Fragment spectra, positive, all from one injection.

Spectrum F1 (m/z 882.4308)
83.0497(592) "C5H7O+"
103.0757(1031) "C5H11O2+"
111.0456(1588)
155.0702(10000)
156.0758(820)
173.0807(2539) "C8H13O4+"
217.1069(2656) "C10H17O5+"
433.2071(776) "C20H33O10+"
865.4055(2119) "C40H65O20+"
866.4084(1218) "C39H64NO20+"
Annotation: C40H68NO20+; most likely C40H64O20 as [M+NH4]+. No structure assigned. tR 6.3 min.

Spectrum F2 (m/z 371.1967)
95.0860(209)
123.0806(10000) "C8H11O+"
124.0839(938)
147.0551(275)
175.0502(1686) "C9H7N2O2+"
193.0607(6226) "C9H9N2O3+"
194.0641(699)
297.1227(226)
315.1336(775) "C17H19N2O4+"
Annotation: C21H27N2O4+; most likely C21H26N2O4 as [M+H]+. No structure assigned. Likely class: Benzene and substituted derivatives. tR 6.4 min.

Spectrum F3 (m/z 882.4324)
83.0497(540) "C5H7O+"
111.0443(1416) "C6H7O2+"
155.0701(10000)
156.0734(868)
173.0807(2390) "C8H13O4+"
217.1068(2568) "C10H17O5+"
389.1802(580) "C18H29O9+"
433.2064(758) "C20H33O10+"
865.4048(2084) "C40H65O20+"
866.4088(1153) "C39H64NO20+"
Annotation: C40H68NO20+; most likely C40H64O20 as [M+NH4]+. No structure assigned. tR 5.7 min.

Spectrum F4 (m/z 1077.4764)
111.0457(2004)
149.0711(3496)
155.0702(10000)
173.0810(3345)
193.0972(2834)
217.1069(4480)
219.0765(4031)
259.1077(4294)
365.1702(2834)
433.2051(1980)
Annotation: Unknown. tR 5.7 min.

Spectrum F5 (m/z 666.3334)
83.0497(518) "C5H7O+"
111.0444(1371) "C6H7O2+"
155.0703(10000)
156.0736(892)
173.0809(2749) "C8H13O4+"
217.1070(3667) "C10H17O5+"
389.1804(491) "C18H29O9+"
605.2806(537) "C28H45O14+"
649.3063(4600) "C30H49O15+"
650.3096(2062)
Annotation: C30H52NO15+; most likely C30H48O15 as [M+NH4]+. No structure assigned. Likely class: Carboxylic acids and derivatives. tR 5.7 min.
Possible structures for C30H48O15 [M+NH4]+ (probability): O=C1CCCCC(=O)OCCOCCOC(=O)CCCCC(=O)OCCOCCOC(=O)CCCCC(=O)OCCOCCO1 (in silico): 21% | other: 79%

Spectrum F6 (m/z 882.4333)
83.0497(512) "C5H7O+"
111.0443(1364) "C6H7O2+"
155.0702(10000)
156.0735(892)
173.0808(2383) "C8H13O4+"
217.1069(2703) "C10H17O5+"
389.1803(612) "C18H29O9+"
433.2067(776) "C20H33O10+"
865.4053(2037) "C40H65O20+"
866.4088(1157) "C39H64NO20+"
Annotation: C40H68NO20+; most likely C40H64O20 as [M+NH4]+. No structure assigned. tR 5.8 min.

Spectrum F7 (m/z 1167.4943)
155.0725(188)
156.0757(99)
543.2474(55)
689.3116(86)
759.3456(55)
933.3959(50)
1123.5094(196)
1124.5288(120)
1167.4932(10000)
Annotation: Not annotated. tR 5.8 min.

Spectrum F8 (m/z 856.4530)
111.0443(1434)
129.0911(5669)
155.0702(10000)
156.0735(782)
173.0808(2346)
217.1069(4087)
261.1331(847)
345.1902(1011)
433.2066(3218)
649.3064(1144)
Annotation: Unassigned. tR 5.6 min.

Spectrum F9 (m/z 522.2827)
81.0705(1494) "C6H9+"
83.0861(632) "C6H11+"
88.0398(417) "C3H6NO2+"
93.0704(385)
95.0860(1492) "C7H11+"
97.1016(409) "C7H13+"
109.1015(640) "C8H13+"
337.2354(513)
337.2734(10000) "C21H37O3+"
338.2767(2749)
Annotation: The ion is C24H45NO9P+. Likely class: Glycerophospholipids. tR 5.6 min.

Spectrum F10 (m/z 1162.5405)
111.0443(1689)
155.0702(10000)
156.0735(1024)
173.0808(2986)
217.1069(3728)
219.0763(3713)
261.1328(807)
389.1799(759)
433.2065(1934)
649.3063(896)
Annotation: Unknown. tR 5.7 min.

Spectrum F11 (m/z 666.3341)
83.0497(515) "C5H7O+"
111.0443(1346) "C6H7O2+"
155.0701(10000)
156.0735(889)
173.0807(2812) "C8H13O4+"
217.1068(3611) "C10H17O5+"
389.1802(491) "C18H29O9+"
605.2801(559) "C28H45O14+"
649.3058(4377) "C30H49O15+"
650.3093(1836)
Annotation: C30H52NO15+; most likely C30H48O15 as [M+NH4]+. No structure assigned. Likely class: Carboxylic acids and derivatives. tR 5.6 min.
Possible structures for C30H48O15 [M+NH4]+ (probability): O=C1CCCCC(=O)OCCOCCOC(=O)CCCCC(=O)OCCOCCOC(=O)CCCCC(=O)OCCOCCO1 (in silico): 21% | other: 79%

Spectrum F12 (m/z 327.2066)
123.0806(10000) "C8H11O+"
124.0838(971)
149.0709(3572) "C8H9N2O+"
150.0745(334)
271.1438(3550) "C16H19N2O2+"
272.1470(788)
327.2064(223) "precursor"
Annotation: C20H27N2O2+; most likely C20H26N2O2 as [M+H]+. No structure assigned. Likely class: Benzene and substituted derivatives. tR 5.6 min.

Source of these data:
Species: Homo sapiens
Mass spectrometer: Q Exactive
Study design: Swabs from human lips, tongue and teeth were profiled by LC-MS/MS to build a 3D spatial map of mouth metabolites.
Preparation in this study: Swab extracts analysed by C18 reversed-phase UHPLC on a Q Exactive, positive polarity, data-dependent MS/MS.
Material: mouth swab
Method: C18 RP-UHPLC, Q Exactive, positive mode
Project: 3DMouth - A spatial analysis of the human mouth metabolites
